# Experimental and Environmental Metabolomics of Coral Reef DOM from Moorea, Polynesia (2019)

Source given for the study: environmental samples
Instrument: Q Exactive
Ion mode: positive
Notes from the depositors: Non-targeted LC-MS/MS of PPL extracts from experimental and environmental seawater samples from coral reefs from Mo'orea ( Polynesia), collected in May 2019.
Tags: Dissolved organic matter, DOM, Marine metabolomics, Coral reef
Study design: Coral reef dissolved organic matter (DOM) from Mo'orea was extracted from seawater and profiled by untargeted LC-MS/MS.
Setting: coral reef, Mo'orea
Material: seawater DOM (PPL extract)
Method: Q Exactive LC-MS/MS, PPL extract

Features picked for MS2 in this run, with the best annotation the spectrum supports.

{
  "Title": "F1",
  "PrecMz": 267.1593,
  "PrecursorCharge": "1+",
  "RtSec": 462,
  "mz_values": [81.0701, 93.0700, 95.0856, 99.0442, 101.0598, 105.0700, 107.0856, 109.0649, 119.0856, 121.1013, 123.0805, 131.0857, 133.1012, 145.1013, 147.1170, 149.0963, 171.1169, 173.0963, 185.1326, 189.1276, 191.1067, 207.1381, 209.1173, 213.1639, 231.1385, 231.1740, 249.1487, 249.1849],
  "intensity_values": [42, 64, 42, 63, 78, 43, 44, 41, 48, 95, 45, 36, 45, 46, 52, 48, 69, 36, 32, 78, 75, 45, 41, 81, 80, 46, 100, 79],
  "ion": ["C6H9+ (loss of C9H14O4)", "C7H9+ (loss of C8H14O4)", "C7H11+ (loss of C8H12O4)", "C5H7O2+ (loss of C10H16O2)", "C5H9O2+ (loss of C10H14O2)", "C8H9+ (loss of C7H14O4)", "C8H11+ (loss of C7H12O4)", "C7H9O+ (loss of C8H14O3)", "C9H11+ (loss of C6H12O4)", "", "", "C10H11+ (loss of C5H12O4)", "", "C11H13+ (loss of C4H10O4)", "C11H15+ (loss of C4H8O4)", "", "C13H15+ (loss of C2H8O4)", "C12H13O+ (loss of C3H10O3)", "C14H17+ (loss of CH6O4)", "C13H17O+ (loss of C2H6O3)", "C12H15O2+ (loss of C3H8O2)", "C13H19O2+ (loss of C2H4O2)", "C12H17O3+ (loss of C3H6O)", "", "C15H19O2+ (loss of 2 H2O)", "", "C15H21O3+ (loss of H2O)", ""]
}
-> The ion is C15H23O4+.
Candidates, with the chance of each: Dihydroartemisinin, CC1CCC2C(C)C(O)OC3OC4(C)CCC1C32OO4 as [M+H-H2O]+: 39%; CC1=COC2OC3(C)CCC4C(C)CCC1C24OO3 as [M+H]+: 13%; Deoxyartemisinin, CC1CCC2C(C)C(=O)OC3OC4(C)CCC1C32O4 as [M+H]+: 5%; CCC12CCC3C(C)CCC4CC(=O)OC(O1)C43O2 as [M+H]+: 3%; other: 40%

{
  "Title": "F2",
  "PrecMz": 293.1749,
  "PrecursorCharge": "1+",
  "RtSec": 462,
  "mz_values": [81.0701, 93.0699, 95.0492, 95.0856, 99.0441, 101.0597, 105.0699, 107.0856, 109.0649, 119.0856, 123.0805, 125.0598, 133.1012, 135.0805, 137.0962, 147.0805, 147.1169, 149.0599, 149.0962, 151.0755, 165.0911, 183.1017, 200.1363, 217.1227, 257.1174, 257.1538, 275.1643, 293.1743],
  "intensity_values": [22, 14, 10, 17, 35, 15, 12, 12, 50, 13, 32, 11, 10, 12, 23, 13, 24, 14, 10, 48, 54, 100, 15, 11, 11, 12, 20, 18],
  "ion": ["C6H9+", "C7H9+", "C6H7O+ (loss of C11H18O3)", "C7H11+ (loss of C10H14O4)", "C5H7O2+ (loss of C12H18O2)", "C5H9O2+ (loss of C12H16O2)", "C8H9+ (loss of C9H16O4)", "C8H11+ (loss of C9H14O4)", "C7H9O+ (loss of C10H16O3)", "C9H11+ (loss of C8H14O4)", "", "C7H9O2+ (loss of C10H16O2)", "", "", "C9H13O+ (loss of C8H12O3)", "C10H11O+ (loss of C7H14O3)", "C11H15+ (loss of C6H10O4)", "C9H9O2+ (loss of C8H16O2)", "", "C9H11O2+ (loss of C8H14O2)", "C10H13O2+ (loss of C7H12O2)", "C10H15O3+ (loss of C7H10O)", "", "C14H17O2+ (loss of C3H8O2)", "", "C17H21O2+ (loss of 2 H2O)", "C17H23O3+ (loss of H2O)", "precursor"]
}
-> The ion is C17H25O4+.

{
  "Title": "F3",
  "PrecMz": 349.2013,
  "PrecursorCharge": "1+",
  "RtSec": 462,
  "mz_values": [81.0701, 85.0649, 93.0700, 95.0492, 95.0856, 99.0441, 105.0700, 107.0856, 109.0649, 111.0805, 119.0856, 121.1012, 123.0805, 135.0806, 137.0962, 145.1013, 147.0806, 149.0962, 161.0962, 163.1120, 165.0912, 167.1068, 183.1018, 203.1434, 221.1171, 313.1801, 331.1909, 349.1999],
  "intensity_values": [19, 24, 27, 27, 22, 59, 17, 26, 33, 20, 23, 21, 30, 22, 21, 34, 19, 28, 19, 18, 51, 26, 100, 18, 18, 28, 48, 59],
  "ion": ["C6H9+", "C5H9O+", "C7H9+", "C6H7O+", "C7H11+", "C5H7O2+", "C8H9+", "C8H11+", "C7H9O+", "C7H11O+", "C9H11+", "", "", "", "C9H13O+", "C11H13+", "C10H11O+", "", "C11H13O+ (loss of C9H16O4)", "C11H15O+ (loss of C9H14O4)", "C10H13O2+ (loss of C10H16O3)", "C10H15O2+ (loss of C10H14O3)", "C10H15O3+ (loss of C10H14O2)", "C14H19O+ (loss of C6H10O4)", "C13H17O3+ (loss of C7H12O2)", "C20H25O3+ (loss of 2 H2O)", "C20H27O4+ (loss of H2O)", "precursor"]
}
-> The ion is C20H29O5+.

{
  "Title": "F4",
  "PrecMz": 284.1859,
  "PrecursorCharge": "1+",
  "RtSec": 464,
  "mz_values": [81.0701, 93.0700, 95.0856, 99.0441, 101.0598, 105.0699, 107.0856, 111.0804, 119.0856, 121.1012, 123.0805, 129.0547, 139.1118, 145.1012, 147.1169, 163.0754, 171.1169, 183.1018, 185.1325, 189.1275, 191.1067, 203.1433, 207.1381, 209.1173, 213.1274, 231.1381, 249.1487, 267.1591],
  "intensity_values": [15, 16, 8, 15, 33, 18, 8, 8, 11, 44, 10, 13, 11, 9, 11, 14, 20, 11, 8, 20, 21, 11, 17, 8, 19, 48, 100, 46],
  "ion": ["C6H9+", "C7H9+ (loss of C8H17NO4)", "C7H11+ (loss of C8H15NO4)", "C5H7O2+ (loss of C10H19NO2)", "C5H9O2+ (loss of C10H17NO2)", "C8H9+ (loss of C7H17NO4)", "C8H11+ (loss of C7H15NO4)", "C7H11O+ (loss of C8H15NO3)", "C9H11+ (loss of C6H15NO4)", "", "", "C6H9O3+ (loss of C9H17NO)", "C9H15O+ (loss of C6H11NO3)", "C11H13+ (loss of C4H13NO4)", "C11H15+ (loss of C4H11NO4)", "", "C13H15+ (loss of C2H11NO4)", "C10H15O3+ (loss of C5H11NO)", "C14H17+ (loss of CH9NO4)", "C13H17O+ (loss of C2H9NO3)", "C12H15O2+ (loss of C3H11NO2)", "C14H19O+ (loss of CH7NO3)", "C13H19O2+ (loss of C2H7NO2)", "C12H17O3+ (loss of C3H9NO)", "C15H17O+ (loss of H9NO3)", "C15H19O2+ (loss of 2 H2O + NH3)", "C15H21O3+ (loss of H2O + NH3)", "C15H23O4+ (loss of NH3)"]
}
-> C15H26NO4+; most likely C15H22O4 as [M+NH4]+. No structure assigned.

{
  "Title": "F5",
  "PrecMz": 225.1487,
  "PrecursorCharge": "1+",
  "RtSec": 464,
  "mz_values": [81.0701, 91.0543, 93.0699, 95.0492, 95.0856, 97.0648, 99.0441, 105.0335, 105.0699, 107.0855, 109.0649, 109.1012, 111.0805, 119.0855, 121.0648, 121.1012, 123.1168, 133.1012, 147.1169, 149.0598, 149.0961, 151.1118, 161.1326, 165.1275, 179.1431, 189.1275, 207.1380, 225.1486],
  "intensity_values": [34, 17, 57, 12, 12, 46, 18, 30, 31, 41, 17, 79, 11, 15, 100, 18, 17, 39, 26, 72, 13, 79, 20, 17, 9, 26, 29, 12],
  "ion": ["C6H9+ (loss of C7H12O3)", "C7H7+ (loss of C6H14O3)", "C7H9+ (loss of C6H12O3)", "C6H7O+ (loss of C7H14O2)", "C7H11+ (loss of C6H10O3)", "C6H9O+ (loss of C7H12O2)", "C5H7O2+ (loss of C8H14O)", "C7H5O+ (loss of C6H16O2)", "C8H9+ (loss of C5H12O3)", "C8H11+ (loss of C5H10O3)", "C7H9O+ (loss of C6H12O2)", "C8H13+ (loss of C5H8O3)", "C7H11O+ (loss of C6H10O2)", "C9H11+ (loss of C4H10O3)", "C8H9O+ (loss of C5H12O2)", "", "C9H15+ (loss of C4H6O3)", "", "C11H15+ (loss of C2H6O3)", "", "", "C10H15O+ (loss of C3H6O2)", "C12H17+ (loss of CH2O2 + H2O)", "C11H17O+ (loss of C2H4O2)", "C12H19O+ (loss of CH2O2)", "C13H17O+ (loss of 2 H2O)", "C13H19O2+ (loss of H2O)", "precursor"]
}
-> The ion is C13H21O3+.

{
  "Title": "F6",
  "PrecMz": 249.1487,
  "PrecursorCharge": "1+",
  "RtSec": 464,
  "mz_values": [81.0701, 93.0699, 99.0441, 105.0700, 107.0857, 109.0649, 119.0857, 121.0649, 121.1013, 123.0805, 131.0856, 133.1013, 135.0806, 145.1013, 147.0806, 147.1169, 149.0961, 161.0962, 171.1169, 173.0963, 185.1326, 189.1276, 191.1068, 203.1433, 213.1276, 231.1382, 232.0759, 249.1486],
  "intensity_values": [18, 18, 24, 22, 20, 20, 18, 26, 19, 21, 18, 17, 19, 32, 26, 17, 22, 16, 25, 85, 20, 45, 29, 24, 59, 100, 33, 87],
  "ion": ["C6H9+ (loss of C9H12O3)", "C7H9+ (loss of C8H12O3)", "C5H7O2+ (loss of C10H14O)", "C8H9+ (loss of C7H12O3)", "C8H11+ (loss of C7H10O3)", "C7H9O+ (loss of C8H12O2)", "C9H11+ (loss of C6H10O3)", "C8H9O+ (loss of C7H12O2)", "", "", "C10H11+ (loss of C5H10O3)", "", "", "C11H13+ (loss of C4H8O3)", "C10H11O+ (loss of C5H10O2)", "C11H15+ (loss of C4H6O3)", "", "C11H13O+ (loss of C4H8O2)", "C13H15+ (loss of C2H6O3)", "C12H13O+ (loss of C3H8O2)", "C14H17+ (loss of CH2O2 + H2O)", "C13H17O+ (loss of C2H4O2)", "C12H15O2+ (loss of C3H6O)", "C14H19O+ (loss of CH2O2)", "C15H17O+ (loss of 2 H2O)", "C15H19O2+ (loss of H2O)", "", "precursor"]
}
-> The ion is C15H21O3+.

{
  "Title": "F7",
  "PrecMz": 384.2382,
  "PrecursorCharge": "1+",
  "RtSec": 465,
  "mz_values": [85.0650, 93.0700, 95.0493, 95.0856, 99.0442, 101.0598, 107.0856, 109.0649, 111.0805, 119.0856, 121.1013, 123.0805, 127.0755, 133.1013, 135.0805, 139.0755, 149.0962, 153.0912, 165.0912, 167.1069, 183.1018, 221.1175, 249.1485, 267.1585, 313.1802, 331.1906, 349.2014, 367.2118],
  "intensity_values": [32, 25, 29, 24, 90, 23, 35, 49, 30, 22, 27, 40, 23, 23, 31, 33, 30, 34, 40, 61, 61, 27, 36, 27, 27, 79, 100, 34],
  "ion": ["C5H9O+", "C7H9+", "C6H7O+", "C7H11+", "C5H7O2+", "C5H9O2+", "C8H11+", "C7H9O+", "C7H11O+", "C9H11+", "", "", "C7H11O2+", "", "", "C8H11O2+", "", "C9H13O2+", "C10H13O2+", "C10H15O2+", "C10H15O3+", "C13H17O3+ (loss of C7H17NO3)", "C15H21O3+ (loss of C5H13NO3)", "C15H23O4+ (loss of C5H11NO2)", "C20H25O3+ (loss of H9NO3)", "C20H27O4+ (loss of 2 H2O + NH3)", "C20H29O5+ (loss of H2O + NH3)", "C20H31O6+ (loss of NH3)"]
}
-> C20H34NO6+; most likely C20H30O6 as [M+NH4]+. No structure assigned.

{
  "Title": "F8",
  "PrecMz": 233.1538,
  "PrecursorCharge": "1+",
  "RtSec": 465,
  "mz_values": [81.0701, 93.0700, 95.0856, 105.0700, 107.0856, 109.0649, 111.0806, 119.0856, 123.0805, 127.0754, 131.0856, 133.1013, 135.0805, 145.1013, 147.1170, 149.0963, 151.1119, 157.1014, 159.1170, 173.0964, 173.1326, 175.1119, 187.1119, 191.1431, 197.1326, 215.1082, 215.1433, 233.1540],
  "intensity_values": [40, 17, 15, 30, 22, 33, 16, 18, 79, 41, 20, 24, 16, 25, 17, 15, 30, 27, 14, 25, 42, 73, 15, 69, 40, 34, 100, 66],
  "ion": ["C6H9+ (loss of C9H12O2)", "C7H9+ (loss of C8H12O2)", "C7H11+ (loss of C8H10O2)", "C8H9+ (loss of C7H12O2)", "C8H11+ (loss of C7H10O2)", "C7H9O+ (loss of C8H12O)", "C7H11O+ (loss of C8H10O)", "C9H11+ (loss of C6H10O2)", "", "C7H11O2+ (loss of C8H10)", "C10H11+ (loss of C5H10O2)", "", "", "C11H13+ (loss of C4H8O2)", "C11H15+ (loss of C4H6O2)", "", "C10H15O+ (loss of C5H6O)", "C12H13+ (loss of C3H8O2)", "C12H15+ (loss of C3H6O2)", "C12H13O+ (loss of C3H8O)", "C13H17+ (loss of C2H4O2)", "C12H15O+ (loss of C3H6O)", "C13H15O+ (loss of C2H6O)", "C13H19O+ (loss of C2H2O)", "C15H17+ (loss of 2 H2O)", "", "C15H19O+ (loss of H2O)", "precursor"]
}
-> The ion is C15H21O2+.

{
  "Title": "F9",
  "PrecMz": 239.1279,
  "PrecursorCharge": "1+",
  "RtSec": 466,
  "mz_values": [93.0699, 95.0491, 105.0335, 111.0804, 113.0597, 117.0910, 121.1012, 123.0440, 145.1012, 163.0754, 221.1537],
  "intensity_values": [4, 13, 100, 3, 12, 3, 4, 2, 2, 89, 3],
  "ion": ["", "C6H7O+ (loss of C7H12O3)", "C7H5O+ (loss of C6H14O3)", "", "C6H9O2+ (loss of C7H10O2)", "", "", "", "", "C10H11O2+ (loss of C3H8O2)", ""]
}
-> C13H19O4+; most likely C13H18O4 as [M+H]+. No structure assigned. Class: Benzene and substituted derivatives.

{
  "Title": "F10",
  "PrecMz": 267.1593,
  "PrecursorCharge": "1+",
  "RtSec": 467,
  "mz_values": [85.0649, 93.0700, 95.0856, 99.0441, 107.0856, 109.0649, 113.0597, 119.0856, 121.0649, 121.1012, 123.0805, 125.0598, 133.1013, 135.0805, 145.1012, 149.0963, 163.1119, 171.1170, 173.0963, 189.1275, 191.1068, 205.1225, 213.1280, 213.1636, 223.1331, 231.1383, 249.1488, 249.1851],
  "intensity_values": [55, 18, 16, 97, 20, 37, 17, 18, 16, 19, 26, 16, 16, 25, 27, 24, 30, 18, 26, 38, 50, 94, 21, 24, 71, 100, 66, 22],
  "ion": ["C5H9O+ (loss of C10H14O3)", "C7H9+ (loss of C8H14O4)", "C7H11+ (loss of C8H12O4)", "C5H7O2+ (loss of C10H16O2)", "C8H11+ (loss of C7H12O4)", "C7H9O+ (loss of C8H14O3)", "C6H9O2+ (loss of C9H14O2)", "C9H11+ (loss of C6H12O4)", "C8H9O+ (loss of C7H14O3)", "", "", "C7H9O2+ (loss of C8H14O2)", "", "", "C11H13+ (loss of C4H10O4)", "", "C11H15O+ (loss of C4H8O3)", "C13H15+ (loss of C2H8O4)", "C12H13O+ (loss of C3H10O3)", "C13H17O+ (loss of C2H6O3)", "C12H15O2+ (loss of C3H8O2)", "C13H17O2+ (loss of C2H6O2)", "C15H17O+ (loss of 3 H2O)", "", "C13H19O3+ (loss of C2H4O)", "C15H19O2+ (loss of 2 H2O)", "C15H21O3+ (loss of H2O)", ""]
}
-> The ion is C15H23O4+.

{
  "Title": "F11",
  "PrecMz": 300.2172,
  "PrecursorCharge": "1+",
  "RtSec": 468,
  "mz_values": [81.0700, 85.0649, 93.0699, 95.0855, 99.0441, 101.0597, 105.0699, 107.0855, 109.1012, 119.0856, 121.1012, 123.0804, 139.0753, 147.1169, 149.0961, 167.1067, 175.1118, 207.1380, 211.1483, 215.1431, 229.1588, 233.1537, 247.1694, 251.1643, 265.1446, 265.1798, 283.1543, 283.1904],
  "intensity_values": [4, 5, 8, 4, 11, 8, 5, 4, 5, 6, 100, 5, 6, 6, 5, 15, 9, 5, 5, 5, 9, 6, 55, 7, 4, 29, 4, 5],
  "ion": ["C6H9+", "C5H9O+", "C7H9+", "", "C5H7O2+", "C5H9O2+ (loss of C11H21NO2)", "C8H9+ (loss of C8H21NO4)", "C8H11+ (loss of C8H19NO4)", "C8H13+ (loss of C8H17NO4)", "C9H11+ (loss of C7H19NO4)", "", "", "C8H11O2+ (loss of C8H19NO2)", "C11H15+ (loss of C5H15NO4)", "", "C10H15O2+ (loss of C6H15NO2)", "", "C13H19O2+ (loss of C3H11NO2)", "C16H19+ (loss of H11NO4)", "C15H19O+ (loss of CH11NO3)", "C16H21O+ (loss of H9NO3)", "C15H21O2+ (loss of CH9NO2)", "C16H23O2+ (loss of 2 H2O + NH3)", "C15H23O3+ (loss of CH7NO)", "", "C16H25O3+ (loss of H2O + NH3)", "", "C16H27O4+ (loss of NH3)"]
}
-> The ion is C16H30NO4+.

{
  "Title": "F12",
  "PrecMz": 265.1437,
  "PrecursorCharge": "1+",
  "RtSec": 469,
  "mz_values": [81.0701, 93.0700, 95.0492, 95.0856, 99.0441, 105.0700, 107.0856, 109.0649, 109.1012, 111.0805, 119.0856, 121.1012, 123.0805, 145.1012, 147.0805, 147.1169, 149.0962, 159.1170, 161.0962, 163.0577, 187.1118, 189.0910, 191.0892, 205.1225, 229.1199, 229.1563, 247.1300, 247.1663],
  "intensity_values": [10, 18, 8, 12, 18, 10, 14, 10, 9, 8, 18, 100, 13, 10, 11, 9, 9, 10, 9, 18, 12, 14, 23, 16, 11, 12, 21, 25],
  "ion": ["C6H9+ (loss of C9H12O4)", "C7H9+ (loss of C8H12O4)", "C6H7O+ (loss of C9H14O3)", "C7H11+ (loss of C8H10O4)", "C5H7O2+ (loss of C10H14O2)", "C8H9+ (loss of C7H12O4)", "C8H11+ (loss of C7H10O4)", "C7H9O+ (loss of C8H12O3)", "C8H13+ (loss of C7H8O4)", "C7H11O+ (loss of C8H10O3)", "C9H11+ (loss of C6H10O4)", "", "", "C11H13+ (loss of C4H8O4)", "C10H11O+ (loss of C5H10O3)", "C11H15+ (loss of C4H6O4)", "", "C12H15+ (loss of C3H6O4)", "C11H13O+ (loss of C4H8O3)", "", "C13H15O+ (loss of C2H6O3)", "C12H13O2+ (loss of C3H8O2)", "", "C13H17O2+ (loss of C2H4O2)", "", "", "", ""]
}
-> The ion is C15H21O4+.
